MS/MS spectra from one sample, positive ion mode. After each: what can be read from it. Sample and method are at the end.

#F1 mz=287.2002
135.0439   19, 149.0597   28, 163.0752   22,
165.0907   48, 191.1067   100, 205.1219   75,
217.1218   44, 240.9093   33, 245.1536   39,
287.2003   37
Ion formula C19H27O2+; adduct and structure open. Class: Prenol lipids. Eluted at 311 s.
Peak formulas, by exact mass: 287.2003 = C19H27O2+ (precursor); 245.1536 = C16H21O2+ (loss of C3H6); 217.1218 = C14H17O2+ (loss of C5H10); 205.1219 = C13H17O2+ (loss of C6H10); 191.1067 = C12H15O2+ (loss of C7H12); 165.0907 = C10H13O2+ (loss of C9H14); 163.0752 = C10H11O2+ (loss of C9H16); 149.0597 = C9H9O2+ (loss of C10H18); 135.0439 = C8H7O2+ (loss of C11H20)

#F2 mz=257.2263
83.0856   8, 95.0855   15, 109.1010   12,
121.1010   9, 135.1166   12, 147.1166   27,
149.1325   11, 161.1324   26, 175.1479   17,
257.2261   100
Ion formula C19H29+; adduct and structure open. Class: Steroids and steroid derivatives. Eluted at 268 s.
Peak formulas, by exact mass: 257.2261 = C19H29+ (precursor); 175.1479 = C13H19+ (loss of C6H10); 161.1324 = C12H17+ (loss of C7H12); 149.1325 = C11H17+ (loss of C8H12); 147.1166 = C11H15+ (loss of C8H14); 135.1166 = C10H15+ (loss of C9H14); 121.1010 = C9H13+ (loss of C10H16); 109.1010 = C8H13+ (loss of C11H16); 95.0855 = C7H11+ (loss of C12H18); 83.0856 = C6H11+ (loss of C13H18)
Structure candidates, most likely first: Androstane-3,17-diol, CC12CCC3C(CCC4CC(O)CCC43C)C1CCC2O as [M+H-2H2O]+ 17%; CC12CCCC1C1CC=C3CC(O)CCC3(C)C1CC2 as [M+H-H2O]+ 9%; CC12CCCC=C1CCC1C2CCC2(C)C(O)CCC12 as [M+H-H2O]+ 9%; none of these 65%

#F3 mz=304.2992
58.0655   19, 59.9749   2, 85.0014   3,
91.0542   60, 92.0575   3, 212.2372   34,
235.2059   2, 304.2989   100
[M]+ of C21H38N: Benzododecinium, CCCCCCCCCCCC[N+](C)(C)Cc1ccccc1, or an isomer much like it. Class: Benzene and substituted derivatives. Eluted at 375 s.
Peak formulas, by exact mass: 304.2989 = C21H38N+ (precursor); 212.2372 = C14H30N+ (loss of C7H8); 91.0542 = C7H7+; 58.0655 = C3H8N+
Structure candidates for C21H38N [M]+, most likely first: Benzododecinium, CCCCCCCCCCCC[N+](C)(C)Cc1ccccc1 97%; none of these 3%

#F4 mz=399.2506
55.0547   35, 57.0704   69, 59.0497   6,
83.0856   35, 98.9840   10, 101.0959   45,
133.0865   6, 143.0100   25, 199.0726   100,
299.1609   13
Best structure, with high confidence: Tri(butoxyethyl)phosphate, CCCCOCCOP(=O)(OCCOCCCC)OCCOCCCC (C18H39O7P, [M+H]+). Class: Organic phosphoric acids and derivatives. Eluted at 392 s.
Peak formulas, by exact mass: 299.1609 = C12H28O6P+ (*OP(=O)(OCCOCCCC)OCCOCCCC); 199.0726 = C6H16O5P+; 143.0100 = C2H8O5P+; 133.0865 = C6H13O3+; 101.0959 = C6H13O+ (*CCOCCCC); 98.9840 = H4O4P+; 83.0856 = C6H11+; 59.0497 = C3H7O+; 57.0704 = C4H9+ (*CCCC); 55.0547 = C4H7+
Structure candidates for C18H39O7P [M+H]+, most likely first: Tri(butoxyethyl)phosphate, CCCCOCCOP(=O)(OCCOCCCC)OCCOCCCC 97%; none of these 3%

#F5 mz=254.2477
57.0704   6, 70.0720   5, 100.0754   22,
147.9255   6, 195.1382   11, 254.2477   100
Ion formula C16H32NO+; adduct and structure open. Eluted at 308 s.
Peak formulas, by exact mass: 254.2477 = C16H32NO+ (precursor); 100.0754 = C5H10NO+ (loss of C11H22); 57.0704 = C4H9+ (loss of C12H23NO)

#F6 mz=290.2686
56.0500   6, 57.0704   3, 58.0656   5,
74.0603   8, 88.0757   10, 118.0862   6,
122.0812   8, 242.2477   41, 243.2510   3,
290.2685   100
Likely formula C16H35NO3 ([M+H]+, ion C16H36NO3+). Class: Organonitrogen compounds. Eluted at 304 s.
Peak formulas, by exact mass: 290.2685 = C16H36NO3+ (precursor); 242.2477 = C15H32NO+ (loss of CH4O2); 122.0812 = C4H12NO3+ (loss of C12H24); 118.0862 = C5H12NO2+ (loss of C11H24O); 88.0757 = C4H10NO+; 74.0603 = C3H8NO+; 58.0656 = C3H8N+; 57.0704 = C4H9+; 56.0500 = C3H6N+
Structure candidates for C16H35NO3 [M+H]+, most likely first: N,N-bis(2-hydroxyethyl)dodecan-1-amine oxide, CCCCCCCCCCCC[N+]([O-])(CCO)CCO 49%; none of these 51%

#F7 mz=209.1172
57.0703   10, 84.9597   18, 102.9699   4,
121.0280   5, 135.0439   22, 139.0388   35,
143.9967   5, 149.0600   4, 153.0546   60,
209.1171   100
Ion formula C12H17O3+; adduct and structure open. Eluted at 312 s.
Peak formulas, by exact mass: 209.1171 = C12H17O3+ (precursor); 153.0546 = C8H9O3+ (loss of C4H8); 149.0600 = C9H9O2+ (loss of C3H8O); 139.0388 = C7H7O3+ (loss of C5H10); 135.0439 = C8H7O2+ (loss of C4H10O); 121.0280 = C7H5O2+ (loss of C5H12O); 57.0703 = C4H9+ (loss of C8H8O3)
Structure candidates for C12H16O3 [M+H]+, most likely first: 1-(2,4-dihydroxyphenyl)-3-methylpentan-1-one, CCC(C)CC(=O)c1ccc(O)cc1O 11%; 1-(2,4-dihydroxyphenyl)-3,3-dimethylbutan-1-one, CC(C)(C)CC(=O)c1ccc(O)cc1O 3%; none of these 86%

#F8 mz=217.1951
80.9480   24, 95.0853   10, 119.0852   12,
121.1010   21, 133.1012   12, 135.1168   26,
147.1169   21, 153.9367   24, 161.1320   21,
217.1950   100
Ion formula C16H25+; adduct and structure open. Eluted at 380 s.
Peak formulas, by exact mass: 217.1950 = C16H25+ (precursor); 161.1320 = C12H17+ (loss of C4H8); 147.1169 = C11H15+ (loss of C5H10); 135.1168 = C10H15+ (loss of C6H10); 133.1012 = C10H13+ (loss of C6H12); 121.1010 = C9H13+ (loss of C7H12); 119.0852 = C9H11+ (loss of C7H14); 95.0853 = C7H11+ (loss of C9H14)

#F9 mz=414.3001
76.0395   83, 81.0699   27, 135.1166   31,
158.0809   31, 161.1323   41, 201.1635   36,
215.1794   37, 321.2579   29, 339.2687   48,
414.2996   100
Glycoursodeoxycholic acid, C26H43NO5, [M+H-2H2O]+, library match (level 2). SMILES C12CCC3(C)C(C(C)CCC(=O)NCC(=O)O)CCC3C1C(O)CC1CC(O)CCC12C. (Lipids and lipid-like molecules / Steroids and steroid derivatives). Eluted at 305 s.
Peak formulas, by exact mass: 414.2996 = C26H40NO3+ (precursor); 339.2687 = C24H35O+ (loss of C2H5NO2); 321.2579 = C24H33+ (loss of C2H7NO3); 215.1794 = C16H23+ (loss of C10H17NO3); 201.1635 = C15H21+; 161.1323 = C12H17+; 158.0809 = C7H12NO3+ (*C(C)CCC(=O)NCC(=O)O); 135.1166 = C10H15+; 81.0699 = C6H9+; 76.0395 = C2H6NO2+

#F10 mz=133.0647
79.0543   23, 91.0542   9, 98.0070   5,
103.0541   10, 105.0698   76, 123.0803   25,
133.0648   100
Ion formula C9H9O+; adduct and structure open. Class: Benzene and substituted derivatives. Eluted at 379 s.
Peak formulas, by exact mass: 133.0648 = C9H9O+ (precursor); 105.0698 = C8H9+ (loss of CO); 103.0541 = C8H7+ (loss of CH2O); 91.0542 = C7H7+ (loss of C2H2O); 79.0543 = C6H7+ (loss of C3H2O)

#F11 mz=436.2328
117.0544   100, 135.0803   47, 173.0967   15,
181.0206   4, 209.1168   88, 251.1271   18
Likely formula C23H30O7 ([M+NH4]+, ion C23H34NO7+). Class: Benzene and substituted derivatives. Eluted at 274 s.
Peak formulas, by exact mass: 251.1271 = C14H19O4+ (loss of C9H15NO3); 209.1168 = C12H17O3+; 173.0967 = C12H13O+; 135.0803 = C9H11O+; 117.0544 = C5H9O3+
Structure candidates for C23H30O7 [M+NH4]+, most likely first: CC(=O)OCC(O)COc1ccc(C(C)(C)c2ccc(OCC(O)CO)cc2)cc1 (in silico) 20%; CC(=O)OC(CO)COc1ccc(C(C)(C)c2ccc(OCC(O)CO)cc2)cc1 (in silico) 4%; none of these 76%

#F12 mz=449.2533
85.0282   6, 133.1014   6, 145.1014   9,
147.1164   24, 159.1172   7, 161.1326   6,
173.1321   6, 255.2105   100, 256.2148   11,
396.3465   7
Ion formula C25H37O7+; adduct and structure open. Class: Steroids and steroid derivatives. Eluted at 325 s.
Peak formulas, by exact mass: 255.2105 = C19H27+ (loss of C6H10O7); 173.1321 = C13H17+; 161.1326 = C12H17+; 159.1172 = C12H15+; 147.1164 = C11H15+; 145.1014 = C11H13+; 133.1014 = C10H13+; 85.0282 = C4H5O2+
Structure candidates for C25H38O8 [M+H-H2O]+, most likely first: Androsterone glucuronide, CC12CCC3C(CCC4CC(OC5OC(C(=O)O)C(O)C(O)C5O)CCC43C)C1CCC2=O 30%; 5alpha-dihydrotestosterone 17-O-(beta-glucuronate), CC12CCC(=O)CC1CCC1C2CCC2(C)C(OC3OC(C(=O)O)C(O)C(O)C3O)CCC12 12%; none of these 58%

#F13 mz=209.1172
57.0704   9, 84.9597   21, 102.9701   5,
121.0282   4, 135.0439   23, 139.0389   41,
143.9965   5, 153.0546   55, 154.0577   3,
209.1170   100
Ion formula C12H17O3+; adduct and structure open. Eluted at 269 s.
Peak formulas, by exact mass: 209.1170 = C12H17O3+ (precursor); 153.0546 = C8H9O3+ (loss of C4H8); 139.0389 = C7H7O3+ (loss of C5H10); 135.0439 = C8H7O2+ (loss of C4H10O); 121.0282 = C7H5O2+ (loss of C5H12O); 57.0704 = C4H9+ (loss of C8H8O3)

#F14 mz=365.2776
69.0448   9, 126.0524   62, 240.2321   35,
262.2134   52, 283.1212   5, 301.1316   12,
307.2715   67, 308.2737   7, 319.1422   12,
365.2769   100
[M+Na]+ of C19H38N2O3: Lauramidopropyl betaine, CCCCCCCCCCCC(=O)NCCC[N+](C)(C)CC(=O)[O-], or an isomer much like it. Class: Carboxylic acids and derivatives. Eluted at 293 s.
Peak formulas, by exact mass: 365.2769 = C19H38N2NaO3+ (precursor); 307.2715 = C17H36N2NaO+ (loss of C2H2O2); 262.2134 = C15H29NNaO+ (loss of C4H9NO2); 240.2321 = C15H30NO+ (loss of C4H8NNaO2); 126.0524 = C4H9NNaO2+; 69.0448 = C3H5N2+
Structure candidates for C19H38N2O3 [M+Na]+, most likely first: Lauramidopropyl betaine, CCCCCCCCCCCC(=O)NCCC[N+](C)(C)CC(=O)[O-] 92%; none of these 8%

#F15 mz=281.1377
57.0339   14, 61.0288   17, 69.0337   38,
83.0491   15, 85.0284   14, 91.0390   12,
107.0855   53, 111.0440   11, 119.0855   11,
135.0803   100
Ion formula C15H21O5+; adduct and structure open. Eluted at 334 s.
Peak formulas, by exact mass: 135.0803 = C9H11O+ (loss of C6H10O4); 119.0855 = C9H11+ (loss of C6H10O5); 111.0440 = C6H7O2+ (loss of C9H14O3); 107.0855 = C8H11+ (loss of C7H10O5); 91.0390 = C3H7O3+ (loss of C12H14O2); 85.0284 = C4H5O2+ (loss of C11H16O3); 83.0491 = C5H7O+ (loss of C10H14O4); 69.0337 = C4H5O+; 61.0288 = C2H5O2+; 57.0339 = C3H5O+
Structure candidates for C15H22O6 [M+H-H2O]+, most likely first: Cc1ccc(C2OC(CO)C(O)C(C(O)CO)O2)cc1C 27%; Cc1ccc(C2OCC(O)C(C(O)C(O)CO)O2)cc1C 9%; Cc1ccc(C2OCC(O)C(C(O)C(O)CO)O2)c(C)c1 7%; none of these 57%

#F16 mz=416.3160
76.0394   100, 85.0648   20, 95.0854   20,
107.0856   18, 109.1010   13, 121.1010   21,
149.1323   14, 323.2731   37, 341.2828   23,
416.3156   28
Ion formula C26H42NO3+; adduct and structure open. Class: Steroids and steroid derivatives. Eluted at 290 s.
Peak formulas, by exact mass: 416.3156 = C26H42NO3+ (precursor); 341.2828 = C24H37O+ (loss of C2H5NO2); 323.2731 = C24H35+ (loss of C2H7NO3); 149.1323 = C11H17+; 121.1010 = C9H13+; 109.1010 = C8H13+; 107.0856 = C8H11+; 95.0854 = C7H11+; 85.0648 = C5H9O+; 76.0394 = C2H6NO2+

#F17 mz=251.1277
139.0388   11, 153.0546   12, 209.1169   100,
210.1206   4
Ion formula C14H19O4+; adduct and structure open. Eluted at 269 s.
Peak formulas, by exact mass: 209.1169 = C12H17O3+ (loss of C2H2O); 153.0546 = C8H9O3+ (loss of C6H10O); 139.0388 = C7H7O3+ (loss of C7H12O)
Structure candidates, most likely first: CCCCCc1oc(CCC(=O)O)c(C(=O)O)c1C as [M+H-H2O]+ 12%; (7-methoxy-2,2-dimethyl-3,4-dihydrochromen-6-yl) acetate, COc1cc2c(cc1OC(C)=O)CCC(C)(C)O2 as [M+H]+ 10%; none of these 78%

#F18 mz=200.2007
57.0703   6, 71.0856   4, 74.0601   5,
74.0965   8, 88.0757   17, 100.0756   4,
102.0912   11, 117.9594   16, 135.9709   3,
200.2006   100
Likely formula C12H25NO ([M+H]+, ion C12H26NO+). Class: Fatty Acyls. Eluted at 359 s.
Peak formulas, by exact mass: 200.2006 = C12H26NO+ (precursor); 102.0912 = C5H12NO+ (loss of C7H14); 100.0756 = C5H10NO+ (loss of C7H16); 88.0757 = C4H10NO+ (loss of C8H16); 74.0965 = C4H12N+ (loss of C8H14O); 74.0601 = C3H8NO+ (loss of C9H18); 71.0856 = C5H11+ (loss of C7H15NO); 57.0703 = C4H9+ (loss of C8H17NO)
Structure candidates for C12H25NO [M+H]+, most likely first: N,N-diethyloctanamide, CCCCCCCC(=O)N(CC)CC 9%; Dodecanamide, CCCCCCCCCCCC(N)=O 7%; none of these 84%

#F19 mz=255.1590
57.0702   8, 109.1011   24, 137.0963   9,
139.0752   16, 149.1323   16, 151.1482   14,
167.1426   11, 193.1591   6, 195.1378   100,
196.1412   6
Ion formula C14H23O4+; adduct and structure open. Eluted at 286 s.
Peak formulas, by exact mass: 195.1378 = C12H19O2+ (loss of C2H4O2); 193.1591 = C13H21O+ (loss of CH2O3); 167.1426 = C11H19O+ (loss of C3H4O3); 151.1482 = C11H19+ (loss of C3H4O4); 149.1323 = C11H17+ (loss of C3H6O4); 139.0752 = C8H11O2+ (loss of C6H12O2); 137.0963 = C9H13O+ (loss of C5H10O3); 109.1011 = C8H13+ (loss of C6H10O4); 57.0702 = C4H9+ (loss of C10H14O4)

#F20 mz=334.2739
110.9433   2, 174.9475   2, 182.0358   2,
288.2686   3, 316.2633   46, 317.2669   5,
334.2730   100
Ion formula C21H36NO2+; adduct and structure open. Eluted at 309 s.
Peak formulas, by exact mass: 334.2730 = C21H36NO2+ (precursor); 316.2633 = C21H34NO+ (loss of H2O); 288.2686 = C20H34N+ (loss of CH2O2)

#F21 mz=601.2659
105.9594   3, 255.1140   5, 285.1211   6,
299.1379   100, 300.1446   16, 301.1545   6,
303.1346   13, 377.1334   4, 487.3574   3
Likely formula C33H36N4O7 ([M+H]+, ion C33H37N4O7+). Class: Tetrapyrroles and derivatives. Eluted at 289 s.
Peak formulas, by exact mass: 303.1346 = C16H19N2O4+; 301.1545 = C17H21N2O3+; 300.1446 = C14H22NO6+; 299.1379 = C17H19N2O3+

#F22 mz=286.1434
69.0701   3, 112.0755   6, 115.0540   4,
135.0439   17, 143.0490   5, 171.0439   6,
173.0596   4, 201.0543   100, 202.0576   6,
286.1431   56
Putatively Piperine (C17H19NO3, [M+H]+): O=C(C=CC=Cc1ccc2c(c1)OCO2)N1CCCCC1. Class: Alkaloids and derivatives. Eluted at 316 s.
Peak formulas, by exact mass: 286.1431 = C17H20NO3+ (precursor); 201.0543 = C12H9O3+ (*C(=O)C=CC=Cc1ccc2c(c1)OCO2); 173.0596 = C11H9O2+ (*C=CC=Cc1ccc2c(c1)OCO2); 171.0439 = C11H7O2+ (loss of C6H13NO); 143.0490 = C10H7O+ (loss of C7H13NO2); 135.0439 = C8H7O2+ (loss of C9H13NO); 115.0540 = C9H7+ (loss of C8H13NO3); 112.0755 = C6H10NO+ (*C(=O)N1CCCCC1); 69.0701 = C5H9+

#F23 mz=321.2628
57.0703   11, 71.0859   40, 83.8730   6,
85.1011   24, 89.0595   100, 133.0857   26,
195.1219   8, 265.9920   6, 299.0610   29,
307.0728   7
Likely formula C17H36O5 ([M+H]+, ion C17H37O5+). Class: Organooxygen compounds. Eluted at 353 s.
Peak formulas, by exact mass: 195.1219 = C8H19O5+ (loss of C9H18); 85.1011 = C6H13+; 71.0859 = C5H11+; 57.0703 = C4H9+
Structure candidates for C17H36O5 [M+H]+, most likely first: 2-[2-[2-(2-nonoxyethoxy)ethoxy]ethoxy]ethanol, CCCCCCCCCOCCOCCOCCOCCO 30%; 2-[2-[2-[2-(7-methyloctoxy)ethoxy]ethoxy]ethoxy]ethanol, CC(C)CCCCCCOCCOCCOCCOCCO 4%; none of these 66%

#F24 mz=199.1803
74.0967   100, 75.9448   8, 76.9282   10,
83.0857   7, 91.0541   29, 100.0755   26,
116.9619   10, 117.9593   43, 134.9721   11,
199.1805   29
Likely formula C11H22N2O ([M+H]+, ion C11H23N2O+). Class: Organic carbonic acids and derivatives. Eluted at 371 s.
Peak formulas, by exact mass: 199.1805 = C11H23N2O+ (precursor); 100.0755 = C5H10NO+ (loss of C6H13N); 91.0541 = C7H7+ (loss of C4H16N2O); 83.0857 = C6H11+ (loss of C5H12N2O); 74.0967 = C4H12N+ (loss of C7H11NO)
Structure candidates for C11H22N2O [M+H]+, most likely first: 3-cyclohexyl-1,1-diethylurea, CCN(CC)C(=O)NC1CCCCC1 38%; none of these 62%

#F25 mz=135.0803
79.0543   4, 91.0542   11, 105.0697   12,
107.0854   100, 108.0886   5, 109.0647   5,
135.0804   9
Ion formula C9H11O+; adduct and structure open. Class: Benzene and substituted derivatives. Eluted at 332 s.
Peak formulas, by exact mass: 135.0804 = C9H11O+ (precursor); 109.0647 = C7H9O+ (loss of C2H2); 107.0854 = C8H11+ (loss of CO); 105.0697 = C8H9+ (loss of CH2O); 91.0542 = C7H7+ (loss of C2H4O)

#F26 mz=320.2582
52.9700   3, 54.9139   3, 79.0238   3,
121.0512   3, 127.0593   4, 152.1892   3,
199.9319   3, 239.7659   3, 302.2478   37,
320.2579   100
Ion formula C20H34NO2+; adduct and structure open. Eluted at 290 s.
Peak formulas, by exact mass: 320.2579 = C20H34NO2+ (precursor); 302.2478 = C20H32NO+ (loss of H2O)

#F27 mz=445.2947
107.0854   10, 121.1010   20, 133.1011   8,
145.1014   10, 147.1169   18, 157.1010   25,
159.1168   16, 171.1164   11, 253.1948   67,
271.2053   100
Ion formula C27H41O5+; adduct and structure open. Class: Steroids and steroid derivatives. Eluted at 368 s.
Peak formulas, by exact mass: 271.2053 = C19H27O+ (loss of C8H14O4); 253.1948 = C19H25+ (loss of C8H16O5); 171.1164 = C13H15+; 159.1168 = C12H15+; 157.1010 = C12H13+; 147.1169 = C11H15+; 145.1014 = C11H13+; 133.1011 = C10H13+; 121.1010 = C9H13+; 107.0854 = C8H11+

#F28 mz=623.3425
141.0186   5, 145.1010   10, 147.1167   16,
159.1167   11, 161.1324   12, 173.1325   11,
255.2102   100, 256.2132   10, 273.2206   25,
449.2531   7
Likely formula C33H50O11 ([M+H]+, ion C33H51O11+). Class: Steroids and steroid derivatives. Eluted at 325 s.
Peak formulas, by exact mass: 449.2531 = C25H37O7+ (loss of C8H14O4); 273.2206 = C19H29O+; 255.2102 = C19H27+; 173.1325 = C13H17+; 161.1324 = C12H17+; 159.1167 = C12H15+; 147.1167 = C11H15+; 145.1010 = C11H13+; 141.0186 = C6H5O4+
Structure candidates for C33H50O11 [M+H]+, most likely first: CC1C2C(CC3C4CCC5CC(OC6OC(C(=O)O)C(O)C(O)C6O)CCC5(C)C4CCC32C)OC12CCC(C(=O)O)CO2 (in silico) 14%; none of these 86%

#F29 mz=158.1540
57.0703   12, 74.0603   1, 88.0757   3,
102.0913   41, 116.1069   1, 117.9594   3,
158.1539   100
Likely formula C9H19NO ([M+H]+, ion C9H20NO+). Eluted at 275 s.
Peak formulas, by exact mass: 158.1539 = C9H20NO+ (precursor); 102.0913 = C5H12NO+ (loss of C4H8); 88.0757 = C4H10NO+ (loss of C5H10); 57.0703 = C4H9+ (loss of C5H11NO)

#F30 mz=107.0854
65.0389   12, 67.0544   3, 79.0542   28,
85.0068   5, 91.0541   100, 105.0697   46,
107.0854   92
Ion formula C8H11+; adduct and structure open. Eluted at 335 s.
Peak formulas, by exact mass: 107.0854 = C8H11+ (precursor); 91.0541 = C7H7+ (loss of CH4); 79.0542 = C6H7+ (loss of C2H4); 65.0389 = C5H5+ (loss of C3H6)

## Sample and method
Source: Homo sapiens
MS platform: Q Exactive
Study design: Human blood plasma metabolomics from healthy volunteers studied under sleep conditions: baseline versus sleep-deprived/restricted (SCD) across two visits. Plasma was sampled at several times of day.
Sample: extract: methanol-water (4:1); method: C18 positive mode Q Exactive; time: Visit1; sampling clock time: 23:15; clinical group: sleep deprivation; material: blood plasma
Data set: ONR Primary - Human-Plasma
